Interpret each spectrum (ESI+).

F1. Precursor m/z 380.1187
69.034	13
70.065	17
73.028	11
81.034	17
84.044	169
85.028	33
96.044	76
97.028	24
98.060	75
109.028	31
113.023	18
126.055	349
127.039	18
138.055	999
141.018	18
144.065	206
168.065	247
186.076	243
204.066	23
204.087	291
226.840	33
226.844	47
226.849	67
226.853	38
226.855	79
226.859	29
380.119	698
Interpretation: Composition C14H22NO11+; not identified further. Class: Organooxygen compounds. Collision energy 30.
Assigned peaks: 84.044 C4H6NO+; 96.044 C5H6NO+; 98.060 C5H8NO+; 126.055 C6H8NO2+; 138.055 C7H8NO2+; 144.065 C6H10NO3+; 168.065 C8H10NO3+; 186.076 C8H12NO4+; 204.087 C8H14NO5+; 380.119 C14H22NO11+ (precursor)
Ranked candidates: CC(=O)NC1C(O)OC(CO)C(O)C1OC1OC(C(=O)O)=CC(O)C1O as [M+H]+ 0.47; CC(=O)NC1C(O)OC(CO)C(OC2OC(C(=O)O)=CC(O)C2O)C1O as [M+H]+ 0.11; CC(=O)NC(C=O)C(OC1OC(C(=O)O)=CC(O)C1O)C(O)C(O)CO as [M+H]+ 0.07; CC(=O)NC1C(O)OC(CO)C(OC2OC(C(=O)O)C(O)C(O)C2O)C1O as [M+H-H2O]+ 0.07; beta-GlcpA-(1->3)-GalpNAc, CC(=O)NC1C(O)OC(CO)C(O)C1OC1OC(C(=O)O)C(O)C(O)C1O as [M+H-H2O]+ 0.05; other 0.23

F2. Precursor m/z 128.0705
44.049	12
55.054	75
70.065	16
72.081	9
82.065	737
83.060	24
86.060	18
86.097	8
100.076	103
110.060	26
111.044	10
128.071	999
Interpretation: Composition C6H10NO2+; not identified further. Possibly formed in the source. Collision energy 30.
Assigned peaks: 55.054 C4H7+ (C2H3NO2 lost); 82.065 C5H8N+ (CH2O2 lost); 100.076 C5H10NO+ (CO lost); 128.071 C6H10NO2+ (precursor)

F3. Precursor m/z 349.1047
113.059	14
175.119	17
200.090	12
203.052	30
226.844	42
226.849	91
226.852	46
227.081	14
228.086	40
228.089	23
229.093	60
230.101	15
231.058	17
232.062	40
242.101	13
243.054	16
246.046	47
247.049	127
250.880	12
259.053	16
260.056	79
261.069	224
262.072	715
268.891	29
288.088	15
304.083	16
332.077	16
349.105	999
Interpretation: Unassigned. Collision energy 30.

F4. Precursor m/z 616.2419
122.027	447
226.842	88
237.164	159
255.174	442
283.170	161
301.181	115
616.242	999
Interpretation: Composition C28H42NO12S+; not identified further. Collision energy 30.
Assigned peaks: 122.027 C3H8NO2S+; 237.164 C18H21+; 255.174 C18H23O+; 283.170 C19H23O2+; 616.242 C28H42NO12S+ (precursor)

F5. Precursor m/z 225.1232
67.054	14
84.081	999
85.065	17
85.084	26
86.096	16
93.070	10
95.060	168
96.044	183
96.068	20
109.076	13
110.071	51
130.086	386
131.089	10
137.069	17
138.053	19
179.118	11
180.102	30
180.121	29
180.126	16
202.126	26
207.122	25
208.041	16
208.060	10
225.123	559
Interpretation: Composition C11H17N2O3+; not identified further. Class: Carboxylic acids and derivatives. Collision energy 30.
Assigned peaks: 84.081 C5H10N+; 95.060 C5H7N2+; 96.044 C5H6NO+; 130.086 C6H12NO2+ (C5H5NO lost); 225.123 C11H17N2O3+ (precursor)
Ranked candidates: 2-amino-6-(3-hydroxypyridin-1-ium-1-yl)hexanoic acid, NC(CCCC[n+]1cccc(O)c1)C(=O)O as [M]+ 0.30; NC(CCCCn1ccc(=O)cc1)C(=O)O as [M+H]+ (in silico) 0.04; other 0.66

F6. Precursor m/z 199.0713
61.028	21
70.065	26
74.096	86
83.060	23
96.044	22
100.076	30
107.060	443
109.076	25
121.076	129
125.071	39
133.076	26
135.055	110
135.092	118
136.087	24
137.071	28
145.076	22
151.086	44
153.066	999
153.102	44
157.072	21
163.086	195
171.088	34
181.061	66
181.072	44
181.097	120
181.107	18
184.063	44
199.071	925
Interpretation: Likely formula C8H10N2O4 ([M+H]+, ion C8H11N2O4+). Class: Carboxylic acids and derivatives. Collision energy 30.
Assigned peaks: 107.060 C6H7N2+ (C2H4O4 lost); 121.076 C7H9N2+ (CH2O4 lost); 135.055 C7H7N2O+ (CH2O2 + H2O lost); 153.066 C7H9N2O2+ (CH2O2 lost); 181.061 C8H9N2O3+ (H2O lost); 199.071 C8H11N2O4+ (precursor)

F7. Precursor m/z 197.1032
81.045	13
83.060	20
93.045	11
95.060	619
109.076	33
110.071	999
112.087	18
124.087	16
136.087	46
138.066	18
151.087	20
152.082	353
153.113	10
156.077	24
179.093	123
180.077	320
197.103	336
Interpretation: Likely formula C8H12N4O2 ([M+H]+, ion C8H13N4O2+). Class: Carboxylic acids and derivatives. Collision energy 30.
Assigned peaks: 95.060 C5H7N2+; 110.071 C5H8N3+ (C3H5NO2 lost); 136.087 C7H10N3+ (CH3NO2 lost); 152.082 C7H10N3O+ (CH3NO lost); 179.093 C8H11N4O+ (H2O lost); 180.077 C8H10N3O2+ (NH3 lost); 197.103 C8H13N4O2+ (precursor)
Ranked candidates for C8H12N4O2 [M+H]+: N-acetyl-2-amino-3-(1H-imidazol-5-yl)propanamide, CC(=O)NC(=O)C(N)Cc1cnc[nH]1 0.30; 2-acetamido-3-(1H-imidazol-5-yl)propanamide, CC(=O)NC(Cc1cnc[nH]1)C(N)=O 0.30; CC(=N)NC(Cc1cnc[nH]1)C(=O)O (in silico) 0.03; other 0.37

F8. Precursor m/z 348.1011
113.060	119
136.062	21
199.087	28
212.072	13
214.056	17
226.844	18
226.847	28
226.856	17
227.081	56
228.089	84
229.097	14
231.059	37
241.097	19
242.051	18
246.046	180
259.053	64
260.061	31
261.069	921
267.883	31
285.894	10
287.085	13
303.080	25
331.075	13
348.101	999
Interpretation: Ion formula probably C16H18N3O4S+. Collision energy 30.
Assigned peaks: 113.060 C6H9O2+; 227.081 C13H11N2O2+; 231.059 C12H11N2OS+; 246.046 C12H10N2O2S+•; 259.053 C13H11N2O2S+ (C3H7NO2 lost); 261.069 C13H13N2O2S+ (C3H5NO2 lost); 348.101 C16H18N3O4S+ (precursor)

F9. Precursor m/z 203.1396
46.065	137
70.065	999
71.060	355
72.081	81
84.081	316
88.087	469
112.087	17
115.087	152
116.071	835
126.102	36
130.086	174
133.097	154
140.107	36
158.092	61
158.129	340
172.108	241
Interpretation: Likely formula C9H18N2O3 ([M+H]+, ion C9H19N2O3+). Class: Carboxylic acids and derivatives. Collision energy 30.
Assigned peaks: 46.065 C2H8N+; 70.065 C4H8N+; 71.060 C3H7N2+; 72.081 C4H10N+; 84.081 C5H10N+; 115.087 C5H11N2O+ (C4H8O2 lost); 116.071 C5H10NO2+ (C4H9NO lost); 130.086 C6H12NO2+ (C3H7NO lost); 133.097 C5H13N2O2+ (C4H6O lost)

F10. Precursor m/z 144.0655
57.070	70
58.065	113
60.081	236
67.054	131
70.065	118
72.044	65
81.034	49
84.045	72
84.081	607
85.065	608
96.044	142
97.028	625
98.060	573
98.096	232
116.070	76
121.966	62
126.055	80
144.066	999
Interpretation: Ion formula probably C6H10NO3+. Collision energy 30.
Assigned peaks: 57.070 C4H9+ (C2HNO3 lost); 58.065 C3H8N+ (C3H2O3 lost); 60.081 C3H10N+ (C3O3 lost); 67.054 C5H7+ (CH3NO3 lost); 70.065 C4H8N+ (C2H2O3 lost); 72.044 C3H6NO+ (C3H4O2 lost); 81.034 C5H5O+ (CH5NO2 lost); 84.045 C4H6NO+ (C2H4O2 lost); 85.065 C5H9O+ (CHNO2 lost); 96.044 C5H6NO+ (CH4O2 lost); 97.028 C5H5O2+ (CH5NO lost); 98.060 C5H8NO+ (CH2O2 lost); 116.070 C5H10NO2+ (CO lost); 126.055 C6H8NO2+ (H2O lost); 144.066 C6H10NO3+ (precursor)

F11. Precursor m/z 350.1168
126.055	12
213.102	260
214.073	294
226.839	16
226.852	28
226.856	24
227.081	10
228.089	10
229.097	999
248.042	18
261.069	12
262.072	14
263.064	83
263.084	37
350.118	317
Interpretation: Likely formula C16H19N3O4S ([M+H]+, ion C16H20N3O4S+). Collision energy 30.
Assigned peaks: 213.102 C13H13N2O+; 214.073 C12H10N2O2+•; 229.097 C13H13N2O2+; 350.118 C16H20N3O4S+ (precursor)

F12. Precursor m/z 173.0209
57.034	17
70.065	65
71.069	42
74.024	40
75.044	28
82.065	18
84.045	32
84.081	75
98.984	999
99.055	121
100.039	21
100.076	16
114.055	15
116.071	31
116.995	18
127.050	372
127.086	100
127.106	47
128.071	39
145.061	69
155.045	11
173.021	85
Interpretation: Likely formula C3H9O6P ([M+H]+, ion C3H10O6P+). Collision energy 30.
Assigned peaks: 98.984 H4O4P+ (C3H6O2 lost); 173.021 C3H10O6P+ (precursor)
Ranked candidates for C3H9O6P [M+H]+: Glycerol 3-phosphate, O=P(O)(O)OCC(O)CO 0.29; 1,1-dihydroxypropan-2-yl dihydrogen phosphate, CC(OP(=O)(O)O)C(O)O 0.07; Glycerol 2-phosphate, O=P(O)(O)OC(CO)CO 0.06; other 0.58

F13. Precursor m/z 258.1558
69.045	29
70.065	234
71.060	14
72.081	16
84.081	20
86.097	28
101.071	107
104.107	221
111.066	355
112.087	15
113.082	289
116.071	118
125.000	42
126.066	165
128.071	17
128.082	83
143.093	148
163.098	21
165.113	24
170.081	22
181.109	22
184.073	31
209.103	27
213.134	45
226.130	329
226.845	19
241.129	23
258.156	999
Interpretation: Likely formula C10H19N5O3 ([M+H]+, ion C10H20N5O3+). Collision energy 30.
Assigned peaks: 69.045 C3H5N2+; 70.065 C4H8N+; 71.060 C3H7N2+; 72.081 C4H10N+; 84.081 C5H10N+; 86.097 C5H12N+; 101.071 C4H9N2O+; 104.107 C5H14NO+; 111.066 C4H7N4+; 112.087 C5H10N3+; 113.082 C4H9N4+; 116.071 C5H10NO2+; 126.066 C5H8N3O+; 128.082 C5H10N3O+; 143.093 C5H11N4O+; 163.098 C8H11N4+ (C2H9NO3 lost); 165.113 C8H13N4+ (C2H7NO3 lost); 170.081 C8H12NO3+ (C2H8N4 lost); 181.109 C8H13N4O+ (C2H7NO2 lost); 209.103 C9H13N4O2+ (CH7NO lost); 213.134 C9H17N4O2+ (CH3NO lost); 226.130 C9H16N5O2+ (CH4O lost); 241.129 C10H17N4O3+ (NH3 lost); 258.156 C10H20N5O3+ (precursor)

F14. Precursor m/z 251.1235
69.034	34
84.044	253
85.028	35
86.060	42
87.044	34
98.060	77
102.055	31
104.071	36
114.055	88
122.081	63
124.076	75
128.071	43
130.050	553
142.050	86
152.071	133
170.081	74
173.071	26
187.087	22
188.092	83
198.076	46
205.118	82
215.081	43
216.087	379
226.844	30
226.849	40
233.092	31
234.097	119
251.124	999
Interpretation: Likely formula C9H18N2O6 ([M+H]+, ion C9H19N2O6+). Class: Carboxylic acids and derivatives. Collision energy 30.
Assigned peaks: 69.034 C4H5O+; 84.044 C4H6NO+; 85.028 C4H5O2+; 86.060 C4H8NO+; 87.044 C4H7O2+; 98.060 C5H8NO+; 102.055 C4H8NO2+; 104.071 C4H10NO2+; 114.055 C5H8NO2+; 122.081 C4H12NO3+; 124.076 C7H10NO+; 128.071 C6H10NO2+; 130.050 C5H8NO3+; 142.050 C6H8NO3+; 152.071 C8H10NO2+ (CH9NO4 lost); 170.081 C8H12NO3+ (CH7NO3 lost); 188.092 C8H14NO4+ (CH5NO2 lost); 198.076 C9H12NO4+ (2 H2O + NH3 lost); 205.118 C8H17N2O4+ (CH2O2 lost); 216.087 C9H14NO5+ (H2O + NH3 lost); 234.097 C9H16NO6+ (NH3 lost); 251.124 C9H19N2O6+ (precursor)
Ranked candidates for C9H18N2O6 [M+H]+: NC(=O)CCC(NCC(O)C(O)CO)C(=O)O 0.30; other 0.70

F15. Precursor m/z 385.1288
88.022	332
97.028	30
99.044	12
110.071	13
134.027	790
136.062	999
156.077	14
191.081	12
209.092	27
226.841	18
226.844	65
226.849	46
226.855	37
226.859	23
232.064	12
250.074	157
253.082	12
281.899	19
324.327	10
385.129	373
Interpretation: S-adenosylhomocysteine, C14H20N6O5S, [M+H]+, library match (level 2). SMILES Nc1ncnc2c1ncn2C1OC(CSCCC(N)C(=O)O)C(O)C1O. (5-deoxyribonucleosides). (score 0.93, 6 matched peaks). Collision energy 30.
Assigned peaks: 88.022 C3H6NS+; 97.028 C5H5O2+; 99.044 C5H7O2+; 134.027 C4H8NO2S+; 136.062 C5H6N5+ protonated adenine; 232.064 C9H14NO4S+; 250.074 C9H16NO5S+; 385.129 C14H21N6O5S+ (precursor)

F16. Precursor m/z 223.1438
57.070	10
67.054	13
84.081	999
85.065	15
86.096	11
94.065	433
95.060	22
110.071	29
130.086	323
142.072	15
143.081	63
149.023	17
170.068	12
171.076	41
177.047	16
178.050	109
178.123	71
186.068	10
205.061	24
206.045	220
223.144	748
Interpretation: Composition C12H19N2O2+; not identified further. Class: Carboxylic acids and derivatives. Collision energy 30.
Assigned peaks: 84.081 C5H10N+; 94.065 C6H8N+; 130.086 C6H12NO2+ (C6H7N lost); 143.081 C6H11N2O2+ (C6H8 lost); 178.123 C11H16NO+ (CH3NO lost); 223.144 C12H19N2O2+ (precursor)

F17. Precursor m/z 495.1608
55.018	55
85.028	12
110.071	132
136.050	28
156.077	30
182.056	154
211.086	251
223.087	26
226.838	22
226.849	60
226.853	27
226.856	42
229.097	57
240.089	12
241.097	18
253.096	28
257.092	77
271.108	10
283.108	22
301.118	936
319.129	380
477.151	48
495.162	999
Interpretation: Likely formula C22H26N2O11 ([M+H]+, ion C22H27N2O11+). Collision energy 30.
Assigned peaks: 55.018 C3H3O+; 211.086 C13H11N2O+; 229.097 C13H13N2O2+; 257.092 C14H13N2O3+; 301.118 C16H17N2O4+; 319.129 C16H19N2O5+; 477.151 C22H25N2O10+ (H2O lost); 495.162 C22H27N2O11+ (precursor)

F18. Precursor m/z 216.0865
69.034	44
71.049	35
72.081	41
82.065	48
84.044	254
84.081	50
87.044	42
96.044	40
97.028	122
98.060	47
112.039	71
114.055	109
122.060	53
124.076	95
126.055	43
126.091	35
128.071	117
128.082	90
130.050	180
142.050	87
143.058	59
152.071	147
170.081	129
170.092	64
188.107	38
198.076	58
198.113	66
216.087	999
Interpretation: Composition C9H14NO5+; not identified further. Possibly formed in the source. Collision energy 30.
Assigned peaks: 69.034 C4H5O+; 71.049 C4H7O+; 72.081 C4H10N+; 82.065 C5H8N+; 84.044 C4H6NO+; 84.081 C5H10N+; 87.044 C4H7O2+; 96.044 C5H6NO+; 97.028 C5H5O2+; 98.060 C5H8NO+; 112.039 C5H6NO2+; 114.055 C5H8NO2+; 122.060 C7H8NO+ (C2H6O4 lost); 124.076 C7H10NO+ (C2H4O4 lost); 126.055 C6H8NO2+ (C3H6O3 lost); 126.091 C7H12NO+ (C2H2O4 lost); 128.071 C6H10NO2+ (C3H4O3 lost); 130.050 C5H8NO3+ (C4H6O2 lost); 142.050 C6H8NO3+ (C3H6O2 lost); 152.071 C8H10NO2+ (CH2O2 + H2O lost); 170.081 C8H12NO3+ (CH2O2 lost); 198.076 C9H12NO4+ (H2O lost); 216.087 C9H14NO5+ (precursor)

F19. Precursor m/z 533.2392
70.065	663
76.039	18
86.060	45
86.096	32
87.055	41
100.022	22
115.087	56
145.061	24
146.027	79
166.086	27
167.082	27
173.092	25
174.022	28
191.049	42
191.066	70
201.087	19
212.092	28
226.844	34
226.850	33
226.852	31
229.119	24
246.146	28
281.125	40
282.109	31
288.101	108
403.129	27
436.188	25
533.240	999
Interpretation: Likely formula C21H36N6O8S ([M+H]+, ion C21H37N6O8S+). Class: Polypeptides. Collision energy 30.
Assigned peaks: 70.065 C4H8N+; 86.060 C4H8NO+; 86.096 C5H12N+; 87.055 C3H7N2O+; 115.087 C5H11N2O+; 146.027 C5H8NO2S+; 166.086 C9H12NO2+; 167.082 C8H11N2O2+; 174.022 C6H8NO3S+; 191.066 C6H11N2O5+; 246.146 C10H20N3O4+; 281.125 C12H17N4O4+; 282.109 C12H16N3O5+; 403.129 C15H23N4O7S+; 533.240 C21H37N6O8S+ (precursor)

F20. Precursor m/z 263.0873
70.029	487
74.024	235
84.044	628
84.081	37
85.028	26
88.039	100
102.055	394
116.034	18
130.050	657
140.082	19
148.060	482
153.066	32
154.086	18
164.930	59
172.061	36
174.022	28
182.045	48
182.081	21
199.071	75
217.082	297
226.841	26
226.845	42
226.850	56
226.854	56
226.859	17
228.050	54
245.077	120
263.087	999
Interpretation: Likely formula C9H14N2O7 ([M+H]+, ion C9H15N2O7+). Collision energy 30.
Assigned peaks: 70.029 C3H4NO+; 74.024 C2H4NO2+; 84.044 C4H6NO+; 84.081 C5H10N+; 88.039 C3H6NO2+; 102.055 C4H8NO2+; 130.050 C5H8NO3+; 148.060 C5H10NO4+; 153.066 C7H9N2O2+; 172.061 C7H10NO4+ (C2H5NO3 lost); 182.045 C8H8NO4+ (CH7NO3 lost); 199.071 C8H11N2O4+ (CH2O2 + H2O lost); 217.082 C8H13N2O5+ (CH2O2 lost); 228.050 C9H10NO6+ (H2O + NH3 lost); 245.077 C9H13N2O6+ (H2O lost); 263.087 C9H15N2O7+ (precursor)
Ranked candidates for C9H14N2O7 [M+H]+: beta-Asp-Glu, NC(CC(=O)NC(CCC(=O)O)C(=O)O)C(=O)O 0.28; Asp-Glu, NC(CC(=O)O)C(=O)NC(CCC(=O)O)C(=O)O 0.04; other 0.68

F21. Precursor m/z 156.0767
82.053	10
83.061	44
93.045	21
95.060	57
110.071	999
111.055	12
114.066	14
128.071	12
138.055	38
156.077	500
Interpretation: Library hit: histidine; C6H9N3O2; [M+H]+; NC(Cc1cnc[nH]1)C(=O)O. Class: Organic acids and derivatives / Carboxylic acids and derivatives. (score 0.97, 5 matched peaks). Collision energy 30.
Assigned peaks: 83.061 C4H7N2+ (C2H3NO2 lost); 93.045 C5H5N2+ (CH5NO2 lost); 95.060 C5H7N2+ (CH3NO2 lost); 110.071 C5H8N3+ histidine immonium; 156.077 C6H10N3O2+ (precursor)

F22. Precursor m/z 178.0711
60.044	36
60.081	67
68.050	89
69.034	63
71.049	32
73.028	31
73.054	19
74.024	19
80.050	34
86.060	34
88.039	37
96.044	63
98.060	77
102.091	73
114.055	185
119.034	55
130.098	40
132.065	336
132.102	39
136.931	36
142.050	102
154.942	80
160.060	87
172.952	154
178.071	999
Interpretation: Likely formula C6H11NO5 ([M+H]+, ion C6H12NO5+). Class: Carboxylic acids and derivatives. Collision energy 30.
Assigned peaks: 60.044 C2H6NO+; 60.081 C3H10N+; 68.050 C4H6N+; 69.034 C4H5O+; 71.049 C4H7O+; 73.028 C3H5O2+; 74.024 C2H4NO2+; 80.050 C5H6N+ (CH6O5 lost); 86.060 C4H8NO+ (C2H4O4 lost); 88.039 C3H6NO2+ (C3H6O3 lost); 96.044 C5H6NO+ (CH6O4 lost); 98.060 C5H8NO+ (CH4O4 lost); 114.055 C5H8NO2+ (CH2O2 + H2O lost); 119.034 C4H7O4+ (C2H5NO lost); 132.065 C5H10NO3+ (CH2O2 lost); 142.050 C6H8NO3+ (2 H2O lost); 160.060 C6H10NO4+ (H2O lost); 178.071 C6H12NO5+ (precursor)
